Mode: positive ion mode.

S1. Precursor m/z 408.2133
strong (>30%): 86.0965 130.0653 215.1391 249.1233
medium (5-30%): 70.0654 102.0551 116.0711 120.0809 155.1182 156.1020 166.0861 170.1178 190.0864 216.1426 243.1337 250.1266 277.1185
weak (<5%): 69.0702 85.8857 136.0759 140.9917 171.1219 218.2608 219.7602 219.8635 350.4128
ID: Ion C20H30N3O6+, likely [M+H]+ of C20H29N3O6; structure open. (p = 0.96). tR 179 s.
Peak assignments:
- 277.1185 C14H17N2O4+
- 249.1233 C13H17N2O3+
- 243.1337 C11H19N2O4+
- 215.1391 C10H19N2O3+
- 190.0864 C11H12NO2+
- 170.1178 C9H16NO2+
- 166.0861 C9H12NO2+
- 156.1020 C8H14NO2+
- 155.1182 C8H15N2O+
- 136.0759 C8H10NO+
- 130.0653 C9H8N+
- 120.0809 C8H10N+
- 116.0711 C5H10NO2+
- 102.0551 C4H8NO2+
- 86.0965 C5H12N+
- 70.0654 C4H8N+
- 69.0702 C5H9+

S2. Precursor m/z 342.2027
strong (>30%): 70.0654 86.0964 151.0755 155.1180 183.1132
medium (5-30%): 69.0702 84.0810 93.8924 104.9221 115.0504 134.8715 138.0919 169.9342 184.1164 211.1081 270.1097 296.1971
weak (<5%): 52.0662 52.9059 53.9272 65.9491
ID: The ion is C16H28N3O5+. (p = 0.94). tR 174 s.
Peak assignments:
- 296.1971 C15H26N3O3+
- 270.1097 C11H16N3O5+
- 211.1081 C10H15N2O3+
- 183.1132 C9H15N2O2+
- 155.1180 C8H15N2O+
- 151.0755 C9H11O2+
- 138.0919 C8H12NO+
- 115.0504 C4H7N2O2+
- 86.0964 C5H12N+
- 84.0810 C5H10N+
- 70.0654 C4H8N+
- 69.0702 C5H9+

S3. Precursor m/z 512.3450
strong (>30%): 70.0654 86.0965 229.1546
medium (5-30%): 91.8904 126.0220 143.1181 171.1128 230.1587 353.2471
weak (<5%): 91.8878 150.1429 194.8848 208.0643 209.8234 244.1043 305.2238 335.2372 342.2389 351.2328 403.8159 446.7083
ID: Ion C25H46N5O6+, likely [M+H]+ of C25H45N5O6; structure open. (p = 0.96). tR 192 s.
Peak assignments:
- 342.2389 C17H32N3O4+
- 229.1546 C11H21N2O3+
- 171.1128 C8H15N2O2+
- 143.1181 C7H15N2O+
- 86.0965 C5H12N+
- 70.0654 C4H8N+

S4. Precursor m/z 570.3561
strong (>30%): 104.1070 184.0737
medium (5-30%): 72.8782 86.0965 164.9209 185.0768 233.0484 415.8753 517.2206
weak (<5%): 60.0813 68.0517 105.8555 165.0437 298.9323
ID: Fragments are those of a lysophosphatidylcholine. Mass fits LPC 22:5, C30H52NO7P, as [M+H]+. The chain is known only by its carbons and double bonds. tR 313 s.
Peak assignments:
- 184.0737 C5H15NO4P+
- 104.1070 C5H14NO+
- 86.0965 C5H12N+
- 60.0813 C3H10N+

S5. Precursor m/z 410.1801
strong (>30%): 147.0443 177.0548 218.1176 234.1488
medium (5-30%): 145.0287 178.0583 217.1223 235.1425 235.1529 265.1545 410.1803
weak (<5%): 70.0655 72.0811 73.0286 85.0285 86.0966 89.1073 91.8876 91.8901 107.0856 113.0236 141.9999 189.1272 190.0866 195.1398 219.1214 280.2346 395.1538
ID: Not annotated. tR 199 s.

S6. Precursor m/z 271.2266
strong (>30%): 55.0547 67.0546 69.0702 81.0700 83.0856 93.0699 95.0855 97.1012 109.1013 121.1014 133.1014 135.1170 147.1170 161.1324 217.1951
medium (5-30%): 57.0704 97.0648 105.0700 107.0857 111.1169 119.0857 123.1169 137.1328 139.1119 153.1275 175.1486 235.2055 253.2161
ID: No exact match. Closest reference: Nephrosteranic acid, CCCCCCCCCCCC1OC(=O)C(C)C1C(=O)O ([M+H]+ 299.2217), shifted by -27.9949 (-CO). (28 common, 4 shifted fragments) Likely C16H30O3, observed as [M+H]+. The formula is firmer than the structure. tR 239 s.
Peak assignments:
- 253.2161 C16H29O2+
- 235.2055 C16H27O+
- 217.1951 C16H25+
- 175.1486 C13H19+
- 147.1170 C11H15+
- 137.1328 C10H17+
- 135.1170 C10H15+
- 133.1014 C10H13+
- 123.1169 C9H15+
- 121.1014 C9H13+
- 119.0857 C9H11+
- 109.1013 C8H13+
- 107.0857 C8H11+
- 105.0700 C8H9+
- 97.1012 C7H13+
- 97.0648 C6H9O+
- 95.0855 C7H11+
- 93.0699 C7H9+
- 83.0856 C6H11+
- 81.0700 C6H9+
- 69.0702 C5H9+
- 67.0546 C5H7+
- 57.0704 C4H9+
- 55.0547 C4H7+

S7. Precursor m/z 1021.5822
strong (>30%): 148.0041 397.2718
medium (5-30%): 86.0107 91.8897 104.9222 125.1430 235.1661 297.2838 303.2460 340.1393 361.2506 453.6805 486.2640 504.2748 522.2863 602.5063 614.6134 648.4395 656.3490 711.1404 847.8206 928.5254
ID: The ion is C52H90N2NaO12S2+. (p = 0.96). tR 245 s.
Peak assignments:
- 303.2460 C16H35N2OS+
- 148.0041 C2H7NNaO3S+

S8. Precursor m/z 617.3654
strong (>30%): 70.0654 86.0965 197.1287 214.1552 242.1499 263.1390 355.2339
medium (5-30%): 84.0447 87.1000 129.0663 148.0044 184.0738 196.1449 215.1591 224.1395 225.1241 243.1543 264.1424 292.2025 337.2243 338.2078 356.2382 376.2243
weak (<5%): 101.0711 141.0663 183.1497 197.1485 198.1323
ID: Ion C31H49N6O7+, likely [M+H]+ of C31H48N6O7; structure open. Likely class: Polypeptides. (p = 0.93). tR 199 s.
Peak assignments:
- 376.2243 C20H30N3O4+
- 355.2339 C17H31N4O4+
- 338.2078 C17H28N3O4+
- 337.2243 C17H29N4O3+
- 292.2025 C16H26N3O2+
- 263.1390 C14H19N2O3+
- 242.1499 C11H20N3O3+
- 225.1241 C11H17N2O3+
- 224.1395 C11H18N3O2+
- 214.1552 C10H20N3O2+
- 197.1287 C10H17N2O2+
- 196.1449 C10H18N3O+
- 183.1497 C10H19N2O+
- 141.0663 C6H9N2O2+
- 129.0663 C5H9N2O2+
- 101.0711 C4H9N2O+
- 86.0965 C5H12N+
- 84.0447 C4H6NO+
- 70.0654 C4H8N+

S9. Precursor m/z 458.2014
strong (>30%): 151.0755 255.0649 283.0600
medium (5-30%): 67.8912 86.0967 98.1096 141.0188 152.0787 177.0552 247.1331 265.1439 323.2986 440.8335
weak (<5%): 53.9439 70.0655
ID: Ion C21H32NO10+, likely [M+NH4]+ of C21H28O10; structure open. Likely class: Organooxygen compounds. (p = 0.94). tR 190 s.
Structure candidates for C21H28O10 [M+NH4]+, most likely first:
- gamma-CEHC glucuronide, Cc1c(OC2OC(C(=O)O)C(O)C(O)C2O)cc2c(c1C)OC(C)(CCC(=O)O)CC2, p=0.42
- none of these, p=0.58
Peak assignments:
- 265.1439 C15H21O4+
- 247.1331 C15H19O3+
- 177.0552 C10H9O3+
- 151.0755 C9H11O2+
- 141.0188 C6H5O4+

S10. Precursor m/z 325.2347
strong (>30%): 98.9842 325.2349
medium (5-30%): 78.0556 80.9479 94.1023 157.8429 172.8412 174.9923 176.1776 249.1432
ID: No confident match or formula. tR 278 s.

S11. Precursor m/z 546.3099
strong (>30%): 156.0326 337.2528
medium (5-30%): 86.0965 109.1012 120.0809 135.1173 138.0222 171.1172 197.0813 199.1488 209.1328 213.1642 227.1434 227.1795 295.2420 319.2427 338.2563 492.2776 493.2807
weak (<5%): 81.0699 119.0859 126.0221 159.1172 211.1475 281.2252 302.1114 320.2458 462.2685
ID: Ion C27H48NO8S+, likely [M+H]+ of C27H47NO8S; structure open. (p = 0.93). tR 214 s.
Structure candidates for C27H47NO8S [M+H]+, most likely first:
- CC(CCC(=O)NC(CO)CS(=O)(=O)O)C1CCC2C3C(O)CC4CC(O)CCC4(C)C3CC(O)C12C, p=0.45
- CC(CCC(=O)NCC(O)CS(=O)(=O)O)C1CCC2C3C(O)CC4CC(O)CCC4(C)C3CC(O)C12C (in silico), p=0.07
- none of these, p=0.48
Peak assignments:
- 492.2776 C27H42NO5S+
- 462.2685 C26H40NO4S+
- 337.2528 C24H33O+
- 319.2427 C24H31+
- 295.2420 C22H31+
- 227.1795 C17H23+
- 227.1434 C16H19O+
- 213.1642 C16H21+
- 211.1475 C16H19+
- 209.1328 C16H17+
- 199.1488 C15H19+
- 197.0813 C10H13O4+
- 171.1172 C13H15+
- 159.1172 C12H15+
- 156.0326 C3H10NO4S+
- 138.0222 C3H8NO3S+
- 135.1173 C10H15+
- 126.0221 C2H8NO3S+
- 120.0809 C8H10N+
- 109.1012 C8H13+
- 86.0965 C5H12N+
- 81.0699 C6H9+

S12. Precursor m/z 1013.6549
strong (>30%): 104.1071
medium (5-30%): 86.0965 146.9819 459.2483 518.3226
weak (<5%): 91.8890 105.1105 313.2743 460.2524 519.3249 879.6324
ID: The ion is C48H100N2NaO14P2+. Likely class: Glycerophospholipids. (p = 0.99). tR 317 s.
Peak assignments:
- 146.9819 C2H5NaO4P+
- 104.1071 C5H14NO+
- 86.0965 C5H12N+

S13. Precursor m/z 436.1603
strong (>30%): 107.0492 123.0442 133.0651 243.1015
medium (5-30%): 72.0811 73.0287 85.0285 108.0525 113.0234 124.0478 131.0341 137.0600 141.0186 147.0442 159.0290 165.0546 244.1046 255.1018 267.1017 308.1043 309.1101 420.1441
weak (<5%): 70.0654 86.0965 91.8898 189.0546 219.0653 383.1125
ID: Ion C21H26NO9+, likely [M+NH4]+ of C21H22O9; structure open. (p = 0.98). tR 183 s.
Structure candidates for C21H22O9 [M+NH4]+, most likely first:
- Equol 7-O-glucuronide, O=C(O)C1OC(Oc2ccc3c(c2)OCC(c2ccc(O)cc2)C3)C(O)C(O)C1O, p=0.27
- Equol 4'-O-glucuronide, O=C(O)C1OC(Oc2ccc(C3COc4cc(O)ccc4C3)cc2)C(O)C(O)C1O, p=0.09
- none of these, p=0.64
Peak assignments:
- 383.1125 C21H19O7+
- 308.1043 C19H16O4+•
- 267.1017 C17H15O3+
- 255.1018 C16H15O3+
- 243.1015 C15H15O3+
- 165.0546 C9H9O3+
- 159.0290 C6H7O5+
- 147.0442 C9H7O2+
- 141.0186 C6H5O4+
- 137.0600 C8H9O2+
- 133.0651 C9H9O+
- 131.0341 C5H7O4+
- 123.0442 C7H7O2+
- 113.0234 C5H5O3+
- 107.0492 C7H7O+
- 85.0285 C4H5O2+
- 73.0287 C3H5O2+

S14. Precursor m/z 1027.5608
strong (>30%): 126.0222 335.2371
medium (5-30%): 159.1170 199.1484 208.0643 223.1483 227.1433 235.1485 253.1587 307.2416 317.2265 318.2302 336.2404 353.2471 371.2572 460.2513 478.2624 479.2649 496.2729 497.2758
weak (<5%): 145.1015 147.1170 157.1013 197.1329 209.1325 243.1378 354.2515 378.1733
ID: The ion is C52H87N2O14S2+. (p = 0.97). tR 206 s.
Structure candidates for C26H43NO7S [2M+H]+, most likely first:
- 7-oxo-taurodeoxycholate, CC(CCC(=O)NCCS(=O)(=O)O)C1CCC2C3C(=O)CC4CC(O)CCC4(C)C3CC(O)C12C, p=0.30
- none of these, p=0.70
Peak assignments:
- 460.2513 C26H38NO4S+
- 371.2572 C24H35O3+
- 227.1433 C16H19O+
- 208.0643 C7H14NO4S+
- 199.1484 C15H19+
- 197.1329 C15H17+
- 159.1170 C12H15+
- 157.1013 C12H13+
- 126.0222 C2H8NO3S+

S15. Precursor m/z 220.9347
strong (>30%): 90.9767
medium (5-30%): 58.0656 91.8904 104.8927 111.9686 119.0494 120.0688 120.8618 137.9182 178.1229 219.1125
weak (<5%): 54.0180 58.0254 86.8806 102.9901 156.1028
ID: No annotation. tR 251 s.

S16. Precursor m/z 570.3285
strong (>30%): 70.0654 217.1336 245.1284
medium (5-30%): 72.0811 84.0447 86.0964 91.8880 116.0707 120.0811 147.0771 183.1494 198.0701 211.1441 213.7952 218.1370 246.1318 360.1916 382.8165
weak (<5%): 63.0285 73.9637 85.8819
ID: Ion C30H44N5O6+, likely [M+H]+ of C30H43N5O6; structure open. (p = 0.98). tR 184 s.
Peak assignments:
- 360.1916 C19H26N3O4+
- 245.1284 C14H17N2O2+
- 217.1336 C13H17N2O+
- 211.1441 C11H19N2O2+
- 183.1494 C10H19N2O+
- 147.0771 C5H11N2O3+
- 120.0811 C8H10N+
- 116.0707 C5H10NO2+
- 86.0964 C5H12N+
- 84.0447 C4H6NO+
- 72.0811 C4H10N+
- 70.0654 C4H8N+

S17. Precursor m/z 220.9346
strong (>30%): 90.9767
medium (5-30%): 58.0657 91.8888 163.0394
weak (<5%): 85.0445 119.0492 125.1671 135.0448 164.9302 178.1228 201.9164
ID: Unassigned. tR 269 s.

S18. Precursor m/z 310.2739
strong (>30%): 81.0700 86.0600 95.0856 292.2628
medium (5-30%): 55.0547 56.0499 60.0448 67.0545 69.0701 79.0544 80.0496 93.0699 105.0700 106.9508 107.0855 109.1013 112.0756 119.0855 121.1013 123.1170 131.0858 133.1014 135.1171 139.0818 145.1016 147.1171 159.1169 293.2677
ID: The ion is C19H36NO2+. (p = 1.00). tR 279 s.
Peak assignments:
- 292.2628 C19H34NO+
- 159.1169 C12H15+
- 147.1171 C11H15+
- 145.1016 C11H13+
- 135.1171 C10H15+
- 133.1014 C10H13+
- 131.0858 C10H11+
- 123.1170 C9H15+
- 121.1013 C9H13+
- 119.0855 C9H11+
- 112.0756 C6H10NO+
- 109.1013 C8H13+
- 107.0855 C8H11+
- 105.0700 C8H9+
- 95.0856 C7H11+
- 93.0699 C7H9+
- 86.0600 C4H8NO+
- 81.0700 C6H9+
- 80.0496 C5H6N+
- 79.0544 C6H7+
- 69.0701 C5H9+
- 67.0545 C5H7+
- 60.0448 C2H6NO+
- 56.0499 C3H6N+
- 55.0547 C4H7+

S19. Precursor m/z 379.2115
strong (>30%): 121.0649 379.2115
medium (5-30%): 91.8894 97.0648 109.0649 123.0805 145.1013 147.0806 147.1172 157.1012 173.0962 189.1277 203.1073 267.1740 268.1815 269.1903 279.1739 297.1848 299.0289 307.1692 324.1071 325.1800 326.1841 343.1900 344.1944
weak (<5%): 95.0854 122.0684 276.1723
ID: Ion C21H31O6+, likely [M+H]+ of C21H30O6; structure open. (p = 0.94). tR 183 s.
Structure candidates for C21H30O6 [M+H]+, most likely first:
- CC12CCC(=O)C=C1CCC1C2C(O)CC2(C)C1CCC2(O)C(=O)C(O)O, p=0.14
- 18-hydroxycortisol, CC12CCC(=O)C=C1CCC1C2C(O)CC2(CO)C1CCC2(O)C(=O)CO, p=0.08
- CC12CCC(=O)C=C1CC(O)C1C2C(O)CC2(C)C1CCC2(O)C(=O)CO, p=0.05
- CC12CCC(=O)C=C1CCC1C2C(O)CC23COC(O)(CO)C2(O)CCC13, p=0.05
- CC12CCC(=O)C=C1CCC1C2C(O)CC2(C)C(O)(C(=O)CO)CCC12O, p=0.04
- none of these, p=0.64
Peak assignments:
- 379.2115 C21H31O6+ precursor
- 343.1900 C21H27O4+
- 325.1800 C21H25O3+
- 307.1692 C21H23O2+
- 297.1848 C20H25O2+
- 279.1739 C20H23O+
- 269.1903 C19H25O+
- 268.1815 C19H24O+•
- 267.1740 C19H23O+
- 203.1073 C13H15O2+
- 189.1277 C13H17O+
- 173.0962 C12H13O+
- 157.1012 C12H13+
- 147.1172 C11H15+
- 147.0806 C10H11O+
- 145.1013 C11H13+
- 123.0805 C8H11O+
- 121.0649 C8H9O+
- 109.0649 C7H9O+
- 97.0648 C6H9O+
- 95.0854 C7H11+

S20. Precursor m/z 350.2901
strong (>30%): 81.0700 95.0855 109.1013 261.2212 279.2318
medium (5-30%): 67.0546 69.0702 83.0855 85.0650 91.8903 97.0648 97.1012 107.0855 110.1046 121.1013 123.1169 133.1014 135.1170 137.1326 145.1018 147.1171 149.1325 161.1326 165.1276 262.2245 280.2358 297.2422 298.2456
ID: Ion C18H40NO5+, likely [M+NH4]+ of C18H36O5; structure open. (p = 0.94). tR 230 s.
Structure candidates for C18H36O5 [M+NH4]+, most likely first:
- Isophloionolic acid, O=C(O)CCCCCCCC(O)C(O)CCCCCCCCO, p=0.19
- none of these, p=0.81
Peak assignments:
- 297.2422 C18H33O3+
- 279.2318 C18H31O2+
- 261.2212 C18H29O+
- 165.1276 C11H17O+
- 161.1326 C12H17+
- 149.1325 C11H17+
- 147.1171 C11H15+
- 145.1018 C11H13+
- 137.1326 C10H17+
- 135.1170 C10H15+
- 133.1014 C10H13+
- 123.1169 C9H15+
- 121.1013 C9H13+
- 109.1013 C8H13+
- 107.0855 C8H11+
- 97.1012 C7H13+
- 97.0648 C6H9O+
- 95.0855 C7H11+
- 85.0650 C5H9O+
- 83.0855 C6H11+
- 81.0700 C6H9+
- 69.0702 C5H9+
- 67.0546 C5H7+

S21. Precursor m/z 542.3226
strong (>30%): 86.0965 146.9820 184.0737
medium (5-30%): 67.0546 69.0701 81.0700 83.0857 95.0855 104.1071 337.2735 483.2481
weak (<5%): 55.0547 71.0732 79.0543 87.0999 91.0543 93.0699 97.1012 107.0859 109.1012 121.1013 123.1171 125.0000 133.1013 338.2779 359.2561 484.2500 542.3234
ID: Ion C26H50NNaO7P+, likely [M+Na]+ of C26H50NO7P; structure open. (p = 0.96). tR 300 s.
Peak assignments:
- 542.3234 C26H50NNaO7P+ precursor
- 483.2481 C23H41NaO7P+
- 337.2735 C21H37O3+
- 146.9820 C2H5NaO4P+
- 104.1071 C5H14NO+
- 95.0855 C7H11+
- 86.0965 C5H12N+
- 83.0857 C6H11+
- 81.0700 C6H9+
- 69.0701 C5H9+
- 67.0546 C5H7+

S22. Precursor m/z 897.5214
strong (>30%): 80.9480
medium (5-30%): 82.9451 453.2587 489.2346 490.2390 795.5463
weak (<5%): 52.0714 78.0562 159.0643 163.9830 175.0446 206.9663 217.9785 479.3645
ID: Not annotated. tR 258 s.

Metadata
Species: Mus musculus
Acquired on: Q Exactive
Preparation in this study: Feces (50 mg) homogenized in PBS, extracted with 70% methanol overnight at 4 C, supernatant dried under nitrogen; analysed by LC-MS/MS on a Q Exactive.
Material: feces
Project: Mono-Colonized GF Reporter Mice
Accession: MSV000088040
